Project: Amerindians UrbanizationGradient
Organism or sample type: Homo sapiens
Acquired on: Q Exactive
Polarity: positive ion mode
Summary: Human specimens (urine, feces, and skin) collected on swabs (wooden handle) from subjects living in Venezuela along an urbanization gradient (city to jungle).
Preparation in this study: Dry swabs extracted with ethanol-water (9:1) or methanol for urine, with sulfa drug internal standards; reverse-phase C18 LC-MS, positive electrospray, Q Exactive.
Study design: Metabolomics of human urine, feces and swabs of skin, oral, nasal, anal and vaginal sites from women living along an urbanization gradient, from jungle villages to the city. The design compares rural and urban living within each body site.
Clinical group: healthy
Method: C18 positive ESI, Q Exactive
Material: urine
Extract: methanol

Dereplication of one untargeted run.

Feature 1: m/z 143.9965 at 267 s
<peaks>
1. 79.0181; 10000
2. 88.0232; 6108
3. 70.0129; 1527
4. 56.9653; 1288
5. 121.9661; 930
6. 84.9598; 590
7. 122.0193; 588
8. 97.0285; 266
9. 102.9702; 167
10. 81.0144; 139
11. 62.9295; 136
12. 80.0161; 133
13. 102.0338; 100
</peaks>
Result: Unknown.

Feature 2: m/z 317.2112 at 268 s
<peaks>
1. 85.0286; 10000 <C4H5O2+>
2. 299.2001; 6196 <C20H27O2+>
3. 95.0857; 4729 <C7H11+>
4. 137.0965; 4060 <C9H13O+>
5. 317.2110; 3579 <precursor>
6. 113.0961; 3342 <C7H13O+>
7. 109.1012; 3132 <C8H13+>
8. 121.1011; 2426 <C9H13+>
9. 119.0857; 2389 <C9H11+>
10. 239.1782; 2322 <C18H23+>
11. 69.0703; 2219 <C5H9+>
12. 81.0701; 2202 <C6H9+>
13. 180.1023; 2129
14. 85.0650; 1902 <C5H9O+>
15. 157.1011; 1746 <C12H13+>
16. 257.1901; 1730 <C18H25O+>
17. 147.1171; 1686 <C11H15+>
18. 93.0700; 1630 <C7H9+>
19. 133.1013; 1602 <C10H13+>
20. 183.1169; 1556 <C14H15+>
21. 135.1165; 1553 <C10H15+>
22. 145.1015; 1505 <C11H13+>
23. 243.1378; 1504 <C16H19O2+>
24. 163.1119; 1493 <C11H15O+>
25. 107.0856; 1436 <C8H11+>
26. 139.1119; 1433 <C9H15O+>
27. 159.1171; 1415 <C12H15+>
28. 105.0337; 1411 <C7H5O+>
</peaks>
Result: Composition C20H29O3+; not identified further.

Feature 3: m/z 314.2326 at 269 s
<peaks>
1. 85.0286; 10000 <C4H5O2+>
2. 314.2321; 4392 <precursor>
3. 255.1586; 1436 <C14H23O4+>
4. 81.0701; 1118 <C6H9+>
5. 95.0858; 959 <C7H11+>
6. 190.9858; 853
7. 153.1277; 850 <C10H17O+>
8. 271.1207; 850
9. 109.1017; 757 <C8H13+>
10. 121.1014; 698 <C9H13+>
11. 69.0704; 683 <C5H9+>
12. 60.0814; 670 <C3H10N+>
13. 135.1167; 662 <C10H15+>
14. 98.9754; 661
15. 107.0856; 576 <C8H11+>
16. 83.0858; 546 <C6H11+>
17. 187.1124; 534
18. 232.9972; 490
19. 116.9859; 486
20. 93.0702; 440 <C7H9+>
21. 262.1135; 408
22. 67.0547; 406 <C5H7+>
23. 255.2110; 381
24. 157.0497; 374
25. 134.9973; 272
26. 97.1014; 235
27. 133.1011; 221
28. 113.0962; 218
</peaks>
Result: Level 3: CAR 10:1 | C17H31NO4 | [M+H]+.

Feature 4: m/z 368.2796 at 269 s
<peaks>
1. 85.0286; 10000 <C4H5O2+>
2. 368.2798; 7690 <precursor>
3. 69.0703; 4653 <C5H9+>
4. 60.0813; 1952 <C3H10N+>
5. 109.1013; 1404 <C8H13+>
6. 171.0653; 1087 <C8H11O4+>
7. 97.1013; 1023 <C7H13+>
8. 95.0856; 911 <C7H11+>
9. 189.1641; 579 <C14H21+>
10. 83.0857; 538 <C6H11+>
11. 139.1118; 511 <C9H15O+>
12. 144.1019; 503 <C7H14NO2+>
13. 241.1438; 502 <C13H21O4+>
14. 81.0701; 480 <C6H9+>
15. 253.1436; 453 <C14H21O4+>
16. 151.1120; 446 <C10H15O+>
17. 149.1329; 403 <C11H17+>
18. 123.1169; 396
19. 125.0963; 385
20. 133.1014; 363
21. 55.0547; 361
22. 227.1276; 353
23. 121.1014; 333
24. 86.0318; 325
25. 107.0857; 311
26. 93.0700; 280
27. 111.1170; 273
28. 137.0958; 266
</peaks>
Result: Fragments are those of a acylcarnitine. Mass fits CAR 14:2, C21H37NO4, as [M+H]+.

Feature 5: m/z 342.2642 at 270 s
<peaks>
1. 85.0286; 10000 <C4H5O2+>
2. 342.2643; 4680 <precursor>
3. 99.0441; 3916 <C5H7O2+>
4. 283.1901; 1981 <C16H27O4+>
5. 181.1588; 1120 <C12H21O+>
6. 199.1693; 931 <C12H23O2+>
7. 60.0813; 749 <C3H10N+>
8. 144.1020; 284
9. 97.1013; 268
10. 83.0857; 250
11. 69.0702; 238
12. 87.0442; 197
13. 73.0287; 154
14. 86.0319; 147
15. 284.1936; 129
</peaks>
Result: CAR 12:1, C19H35NO4, [M+H]+; acylcarnitine by its class-specific fragments.

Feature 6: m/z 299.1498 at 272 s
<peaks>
1. 225.1123; 10000 <C12H17O4+>
2. 267.1225; 9858 <C14H19O5+>
3. 249.1123; 5815 <C14H17O4+>
4. 254.0335; 3831
5. 223.1333; 2981 <C13H19O3+>
6. 210.0442; 2360
7. 236.0232; 2297
8. 205.1228; 2048 <C13H17O2+>
9. 81.0701; 1765 <C6H9+>
10. 207.1019; 1433 <C12H15O3+>
11. 95.0857; 1423 <C7H11+>
12. 221.1174; 1305 <C13H17O3+>
13. 109.1014; 1283 <C8H13+>
14. 69.0701; 1276 <C5H9+>
15. 253.1432; 1234 <C14H21O4+>
16. 147.1168; 1172 <C11H15+>
17. 57.0703; 1129 <C4H9+>
18. 71.0859; 1127 <C5H11+>
19. 133.1011; 1084 <C10H13+>
20. 97.1011; 1056 <C7H13+>
21. 203.1068; 1044 <C13H15O2+>
22. 85.0286; 961 <C4H5O2+>
23. 149.0602; 941 <C9H9O2+>
24. 165.0547; 908 <C9H9O3+>
25. 83.0857; 884 <C6H11+>
26. 192.0336; 822
27. 107.0855; 789 <C8H11+>
28. 67.0546; 711 <C5H7+>
</peaks>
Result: C15H23O6+; most likely C15H22O6 as [M+H]+. No structure assigned.

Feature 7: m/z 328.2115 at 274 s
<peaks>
1. 85.0286; 10000 <C4H5O2+>
2. 148.0605; 7231 <C5H10NO4+>
3. 130.0500; 5503 <C5H8NO3+>
4. 84.0446; 2448 <C4H6NO+>
5. 102.0551; 2130 <C4H8NO2+>
6. 60.0812; 1189 <C3H10N+>
7. 269.1750; 1129 <C15H25O4+>
8. 163.1482; 1109 <C12H19+>
9. 121.1011; 957 <C9H13+>
10. 81.0702; 948 <C6H9+>
11. 328.2111; 881 <precursor>
12. 107.0856; 876 <C8H11+>
13. 95.0855; 714 <C7H11+>
14. 83.0857; 675 <C6H11+>
15. 93.0698; 577 <C7H9+>
16. 209.1173; 547 <C12H17O3+>
17. 298.1313; 492
18. 97.0650; 431 <C6H9O+>
19. 69.0703; 412 <C5H9+>
20. 97.1014; 385
21. 281.1046; 374
22. 67.0545; 369
23. 55.0547; 367
24. 165.1272; 320
25. 109.1009; 317
26. 144.1015; 313
27. 225.1482; 309
28. 79.0542; 293
</peaks>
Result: [M+H]+ of CAR 10:2;O, C17H29NO5 (rule-based lipid annotation).

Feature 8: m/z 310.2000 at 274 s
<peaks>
1. 85.0286; 10000 <C4H5O2+>
2. 209.1173; 4956 <C12H17O3+>
3. 310.2006; 3918 <precursor>
4. 237.1120; 2429 <C13H17O4+>
5. 121.1012; 1320 <C9H13+>
6. 251.1280; 948 <C14H19O4+>
7. 130.0501; 847 <C5H8NO3+>
8. 255.1233; 773
9. 93.0699; 750 <C7H9+>
10. 81.0700; 707 <C6H9+>
11. 57.0704; 695 <C4H9+>
12. 60.0814; 659 <C3H10N+>
13. 79.0545; 468 <C6H7+>
14. 153.0543; 459 <C8H9O3+>
15. 149.0964; 459 <C10H13O+>
16. 59.0497; 448 <C3H7O+>
17. 107.0857; 432 <C8H11+>
18. 131.0855; 431 <C10H11+>
19. 95.0857; 375
20. 204.1759; 369
21. 144.1018; 233
22. 91.0544; 232
23. 55.0548; 224
24. 67.0546; 217
25. 57.0341; 204
26. 69.0702; 197
27. 165.1278; 197
28. 105.0336; 193
</peaks>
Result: acylcarnitine; CAR 10:3; C17H27NO4; [M+H]+.

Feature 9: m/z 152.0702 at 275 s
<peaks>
1. 110.0602; 10000 <C6H8NO+>
2. 152.0706; 9565 <precursor>
3. 88.0233; 5874
4. 123.0805; 5073
5. 93.0701; 2947 <C7H9+>
6. 87.0042; 2917
7. 88.0044; 2883
8. 134.0600; 2808 <C8H8NO+>
9. 109.0649; 2598 <C7H9O+>
10. 107.0494; 2522 <C7H7O+>
11. 97.0097; 2454
12. 97.0285; 2415 <C5H5O2+>
13. 95.0855; 2373
14. 79.0545; 2030 <C6H7+>
15. 95.0127; 1958 <C5H3O2+>
16. 107.0856; 1884
17. 135.0441; 1841 <C8H7O2+>
18. 81.0701; 1721 <C6H9+>
19. 111.9683; 1620
20. 111.0440; 1606 <C6H7O2+>
21. 105.0700; 1584
22. 76.0761; 1431
23. 67.0547; 1384 <C5H7+>
24. 79.0180; 1340 <C5H3O+>
25. 125.0597; 1235 <C7H9O2+>
26. 129.9789; 1099
27. 111.0203; 1035
28. 135.0806; 1018
</peaks>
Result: Composition C8H10NO2+; not identified further. May be an in-source fragment.

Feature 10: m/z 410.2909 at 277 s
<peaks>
1. 410.2903; 10000 <precursor>
2. 109.1013; 3279 <C8H13+>
3. 189.1636; 2693 <C14H21+>
4. 67.0546; 2406 <C5H7+>
5. 85.0285; 2142 <C4H5O2+>
6. 133.1012; 1831 <C10H13+>
7. 119.0858; 1641 <C9H11+>
8. 60.0813; 1593 <C3H10N+>
9. 81.0701; 1263 <C6H9+>
10. 95.0857; 1078 <C7H11+>
11. 93.0702; 1053 <C7H9+>
12. 107.0858; 1032 <C8H11+>
13. 91.0541; 991 <C7H7+>
14. 99.0806; 829 <C6H11O+>
15. 69.0703; 820 <C5H9+>
16. 121.1014; 731 <C9H13+>
17. 144.1022; 695 <C7H14NO2+>
18. 207.1740; 635 <C14H23O+>
19. 79.0546; 600 <C6H7+>
20. 71.0859; 567 <C5H11+>
21. 163.1486; 346 <C12H19+>
22. 147.1165; 324 <C11H15+>
23. 161.1322; 300 <C12H17+>
24. 105.0700; 295 <C8H9+>
25. 85.0648; 292 <C5H9O+>
26. 87.0442; 228 <C4H7O2+>
27. 123.1167; 209 <C9H15+>
28. 125.0591; 171 <C7H9O2+>
</peaks>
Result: Level 3: CAR 16:3;O | C23H39NO5 | [M+H]+.

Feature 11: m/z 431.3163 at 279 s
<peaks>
1. 97.0649; 10000 <C6H9O+>
2. 395.2949; 8765 <C27H39O2+>
3. 431.3165; 5210 <precursor>
4. 177.1275; 5059 <C12H17O+>
5. 119.0857; 3726 <C9H11+>
6. 413.3049; 2896 <C27H41O3+>
7. 367.3003; 2462 <C26H39O+>
8. 269.1898; 2396 <C19H25O+>
9. 95.0856; 2220 <C7H11+>
10. 109.1011; 2128 <C8H13+>
11. 377.2848; 2024 <C27H37O+>
12. 81.0700; 1881 <C6H9+>
13. 121.1012; 1747 <C9H13+>
14. 133.1013; 1708 <C10H13+>
15. 159.1172; 1670 <C12H15+>
16. 147.1167; 1542 <C11H15+>
17. 107.0856; 1505 <C8H11+>
18. 97.1013; 1471 <C7H13+>
19. 135.0803; 1329 <C9H11O+>
20. 173.1327; 1296 <C13H17+>
21. 109.0647; 1293 <C7H9O+>
22. 297.2200; 1289 <C21H29O+>
23. 149.0963; 1282 <C10H13O+>
24. 161.1324; 1279 <C12H17+>
25. 121.0647; 1130 <C8H9O+>
26. 125.0599; 1106 <C7H9O2+>
27. 255.2111; 956 <C19H27+>
28. 135.1172; 950 <C10H15+>
</peaks>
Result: [M+H]+ of C27H42O4: CC(CCCC(C)C1CCC2C3C(O)CC4=CC(=O)CCC4(C)C3CCC12C)C(=O)O.
Chance of each structure for C27H42O4 [M+H]+: CC(CCCC(C)C1CCC2C3C(O)CC4=CC(=O)CCC4(C)C3CCC12C)C(=O)O 0.95; none of these 0.05

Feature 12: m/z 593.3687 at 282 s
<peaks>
1. 417.3365; 10000 <C27H45O3+>
2. 399.3258; 6641 <C27H43O2+>
3. 381.3154; 3418 <C27H41O+>
4. 141.0183; 3281 <C6H5O4+>
5. 97.0649; 2866 <C6H9O+>
6. 177.1275; 2102 <C12H17O+>
7. 95.0856; 996 <C7H11+>
8. 81.0700; 927 <C6H9+>
9. 418.3410; 885
10. 69.0703; 740 <C5H9+>
11. 109.1011; 670 <C8H13+>
12. 85.0285; 622 <C4H5O2+>
13. 159.1170; 589 <C12H15+>
14. 271.2050; 541 <C19H27O+>
15. 145.1012; 507 <C11H13+>
16. 269.1898; 504 <C19H25O+>
17. 149.0960; 504 <C10H13O+>
18. 147.1170; 502 <C11H15+>
19. 109.0648; 480 <C7H9O+>
20. 400.3284; 480
21. 253.1953; 460 <C19H25+>
22. 107.0856; 459 <C8H11+>
23. 121.0647; 440 <C8H9O+>
24. 135.1165; 431 <C10H15+>
25. 223.2058; 409 <C15H27O+>
26. 95.0129; 402 <C5H3O2+>
27. 363.3050; 392
28. 157.1015; 384
</peaks>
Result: C33H53O9+; most likely C33H52O9 as [M+H]+. No structure assigned.

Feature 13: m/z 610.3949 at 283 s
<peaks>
1. 417.3368; 10000 <C27H45O3+>
2. 399.3264; 4937 <C27H43O2+>
3. 381.3161; 2242 <C27H41O+>
4. 141.0183; 1902 <C6H5O4+>
5. 97.0650; 1821 <C6H9O+>
6. 177.1273; 1113 <C12H17O+>
7. 418.3397; 798
8. 109.1014; 563 <C8H13+>
9. 95.0855; 539 <C7H11+>
10. 81.0701; 316
11. 557.3516; 313
12. 363.3067; 311
13. 69.0703; 311
14. 159.1169; 308
15. 85.0287; 306
16. 271.2057; 279
17. 253.1953; 229
18. 199.1482; 228
19. 400.3274; 209
20. 229.1582; 203
21. 269.1906; 200
22. 185.1316; 199
23. 107.0861; 188
24. 135.1167; 185
25. 235.2060; 182
26. 215.1426; 175
27. 121.1013; 175
28. 189.1640; 171
</peaks>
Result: C33H56NO9+; most likely C33H52O9 as [M+NH4]+. No structure assigned. Likely class: Steroids and steroid derivatives.

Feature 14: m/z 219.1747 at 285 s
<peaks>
1. 219.1745; 10000 <precursor>
2. 91.0543; 2252 <C7H7+>
3. 172.9530; 1479
4. 84.0446; 1394
5. 81.0701; 1345 <C6H9+>
6. 136.0756; 1328
7. 203.1432; 1165 <C14H19O+>
8. 109.1013; 1150 <C8H13+>
9. 121.1013; 1130 <C9H13+>
10. 95.0857; 966 <C7H11+>
11. 159.1166; 705 <C12H15+>
12. 102.0550; 699
13. 107.0856; 641 <C8H11+>
14. 190.9642; 541
15. 201.1642; 527 <C15H21+>
16. 135.1169; 515 <C10H15+>
17. 119.0855; 495 <C9H11+>
18. 191.1795; 459 <C14H23+>
19. 93.0699; 401 <C7H9+>
20. 137.0962; 398 <C9H13O+>
21. 160.0758; 393
22. 69.0702; 390 <C5H9+>
23. 105.0333; 372 <C7H5O+>
24. 90.0549; 349
25. 123.1165; 323 <C9H15+>
26. 154.9421; 316
27. 161.1323; 315 <C12H17+>
28. 145.1011; 283 <C11H13+>
</peaks>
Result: Composition C15H23O+; not identified further.

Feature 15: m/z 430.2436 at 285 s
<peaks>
1. 191.1795; 10000 <C14H23+>
2. 81.0701; 5815 <C6H9+>
3. 95.0856; 5537 <C7H11+>
4. 109.1012; 5146 <C8H13+>
5. 137.1325; 4790 <C10H17+>
6. 135.1168; 4180 <C10H15+>
7. 121.1012; 3613 <C9H13+>
8. 219.1746; 3599 <C15H23O+>
9. 137.0963; 1699 <C9H13O+>
10. 201.1639; 1499 <C15H21+>
11. 107.0856; 1447 <C8H11+>
12. 155.1066; 1226 <C9H15O2+>
13. 123.1169; 1162 <C9H15+>
14. 177.1640; 958 <C13H21+>
15. 69.0702; 919 <C5H9+>
16. 97.1013; 867 <C7H13+>
17. 237.1850; 826 <C15H25O2+>
18. 163.1121; 811 <C11H15O+>
19. 83.0856; 788 <C6H11+>
20. 93.0700; 788 <C7H9+>
21. 181.1224; 655 <C11H17O2+>
22. 83.0493; 645 <C5H7O+>
23. 149.1325; 634 <C11H17+>
24. 192.1831; 607
25. 85.0287; 566 <C4H5O2+>
26. 133.1009; 550 <C10H13+>
27. 145.1015; 548 <C11H13+>
28. 57.0704; 548 <C4H9+>
</peaks>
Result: C21H36NO8+; most likely C21H32O8 as [M+NH4]+. No structure assigned.

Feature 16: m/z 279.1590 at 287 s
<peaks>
1. 219.1381; 10000 <C14H19O2+>
2. 279.1576; 1581 <precursor>
3. 165.0910; 1345 <C10H13O2+>
4. 149.0233; 894 <C8H5O3+>
5. 220.1413; 798
6. 177.0912; 731 <C11H13O2+>
7. 95.0857; 685 <C7H11+>
8. 57.0705; 652 <C4H9+>
9. 81.0700; 624 <C6H9+>
10. 261.1484; 564 <C16H21O3+>
11. 219.0578; 551
12. 85.0650; 518 <C5H9O+>
13. 144.0656; 510
14. 93.0700; 466 <C7H9+>
15. 107.0856; 260
16. 109.1011; 259
17. 91.0543; 255
18. 135.0806; 232
19. 121.1014; 220
20. 191.1797; 213
21. 105.0335; 212
22. 67.0548; 211
23. 163.0757; 187
24. 149.0966; 180
25. 135.1168; 176
26. 191.1424; 159
27. 159.0806; 150
28. 69.0704; 149
</peaks>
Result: Composition C16H23O4+; not identified further.

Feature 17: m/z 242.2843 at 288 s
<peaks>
1. 242.2844; 10000 <precursor>
2. 57.0704; 3765 <C4H9+>
3. 71.0859; 2917 <C5H11+>
4. 85.1013; 1625 <C6H13+>
5. 69.0702; 181 <C5H9+>
6. 81.0701; 158
7. 95.0855; 143
8. 177.9793; 118
9. 119.0857; 116
10. 207.1019; 110
11. 179.1064; 104
12. 130.0497; 98
13. 58.0738; 68
14. 133.1011; 68
15. 161.0966; 65
16. 202.0470; 61
17. 197.1287; 55
18. 113.0602; 54
</peaks>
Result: Composition C16H36N+; not identified further.

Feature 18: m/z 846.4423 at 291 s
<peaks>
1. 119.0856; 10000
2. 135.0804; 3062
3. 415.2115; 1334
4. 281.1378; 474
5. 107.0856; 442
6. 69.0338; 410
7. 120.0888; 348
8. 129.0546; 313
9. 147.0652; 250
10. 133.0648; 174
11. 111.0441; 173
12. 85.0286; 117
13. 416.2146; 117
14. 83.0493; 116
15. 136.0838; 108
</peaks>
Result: No confident match or formula.

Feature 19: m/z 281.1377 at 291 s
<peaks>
1. 135.0805; 10000 <C9H11O+>
2. 107.0856; 4983 <C8H11+>
3. 69.0339; 3757 <C4H5O+>
4. 85.0285; 1193 <C4H5O2+>
5. 83.0493; 1108 <C5H7O+>
6. 57.0340; 1052 <C3H5O+>
7. 129.0547; 964 <C6H9O3+>
8. 111.0441; 875 <C6H7O2+>
9. 61.0289; 834 <C2H5O2+>
10. 119.0856; 803 <C9H11+>
11. 147.0653; 761 <C6H11O4+>
12. 91.0390; 722 <C3H7O3+>
13. 149.0962; 507 <C10H13O+>
14. 81.0337; 443 <C5H5O+>
15. 136.0839; 419
16. 91.0543; 330
17. 99.0441; 302
18. 55.0548; 285
19. 87.0443; 246
20. 71.0494; 206
21. 105.0700; 189
22. 133.0650; 163
23. 131.0855; 146
24. 73.0288; 145
25. 95.0856; 142
26. 69.0703; 138
27. 105.0335; 130
28. 103.0389; 128
</peaks>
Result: Composition C15H21O5+; not identified further.
Chance of each structure for C15H22O6 [M+H-H2O]+: Cc1ccc(C2OC(CO)C(O)C(C(O)CO)O2)cc1C 0.27; Cc1ccc(C2OCC(O)C(C(O)C(O)CO)O2)cc1C 0.09; Cc1ccc(C2OCC(O)C(C(O)C(O)CO)O2)c(C)c1 0.07; none of these 0.57

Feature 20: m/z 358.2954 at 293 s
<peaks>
1. 85.0285; 10000 <C4H5O2+>
2. 358.2955; 4172 <precursor>
3. 60.0812; 1139 <C3H10N+>
4. 299.2211; 886 <C17H31O4+>
5. 197.1900; 548 <C13H25O+>
6. 57.0704; 306
7. 71.0859; 283
8. 144.1020; 248
9. 85.1014; 192
10. 86.0318; 172
11. 81.0701; 115
</peaks>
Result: [M+H]+ of CAR 13:0, C20H39NO4 (rule-based lipid annotation).

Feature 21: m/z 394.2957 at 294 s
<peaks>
1. 85.0286; 10000 <C4H5O2+>
2. 394.2955; 6724 <precursor>
3. 60.0813; 2156 <C3H10N+>
4. 93.0700; 1085 <C7H9+>
5. 81.0701; 884 <C6H9+>
6. 107.0856; 823 <C8H11+>
7. 67.0546; 728 <C5H7+>
8. 95.0856; 723 <C7H11+>
9. 121.1012; 712 <C9H13+>
10. 157.0497; 608 <C7H9O4+>
11. 144.1021; 570 <C7H14NO2+>
12. 191.1794; 534 <C14H23+>
13. 69.0703; 502 <C5H9+>
14. 79.0545; 459 <C6H7+>
15. 109.1012; 444 <C8H13+>
16. 135.1169; 413 <C10H15+>
17. 215.1794; 303
18. 55.0548; 257
19. 57.0341; 250
20. 86.0319; 227
21. 83.0857; 214
22. 131.0856; 197
23. 149.1331; 193
24. 123.1171; 186
25. 233.1899; 172
26. 119.0859; 141
27. 189.1637; 140
28. 133.1012; 139
</peaks>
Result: Composition C23H40NO4+; not identified further. Likely class: Fatty Acyls.

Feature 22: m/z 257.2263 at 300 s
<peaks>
1. 257.2263; 10000 <precursor>
2. 93.0700; 3806 <C7H9+>
3. 161.1326; 3323 <C12H17+>
4. 147.1169; 3257 <C11H15+>
5. 95.0856; 2700 <C7H11+>
6. 81.0701; 2551 <C6H9+>
7. 107.0856; 2455 <C8H11+>
8. 175.1482; 2418 <C13H19+>
9. 149.1326; 1996 <C11H17+>
10. 135.1168; 1964 <C10H15+>
11. 121.1012; 1890 <C9H13+>
12. 109.1012; 1770 <C8H13+>
13. 163.1482; 1365 <C12H19+>
14. 83.0857; 1147 <C6H11+>
15. 201.1638; 927 <C15H21+>
16. 133.1012; 887 <C10H13+>
17. 105.0699; 873 <C8H9+>
18. 67.0546; 696 <C5H7+>
19. 119.0856; 645 <C9H11+>
20. 123.1169; 575 <C9H15+>
21. 91.0543; 477 <C7H7+>
22. 79.0545; 468 <C6H7+>
23. 189.1640; 407 <C14H21+>
24. 210.0994; 345
25. 69.0702; 345 <C5H9+>
26. 187.1479; 302 <C14H19+>
27. 177.1638; 272 <C13H21+>
28. 55.0547; 263 <C4H7+>
</peaks>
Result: Composition C19H29+; not identified further. Likely class: Steroids and steroid derivatives.
Chance of each structure: Androstane-3,17-diol, CC12CCC3C(CCC4CC(O)CCC43C)C1CCC2O as [M+H-2H2O]+ 0.08; CC12CCCC1C1CC=C3CC(O)CCC3(C)C1CC2 as [M+H-H2O]+ 0.08; CC12CCCC=C1CCC1C2CCC2(C)C(O)CCC12 as [M+H-H2O]+ 0.08; none of these 0.76
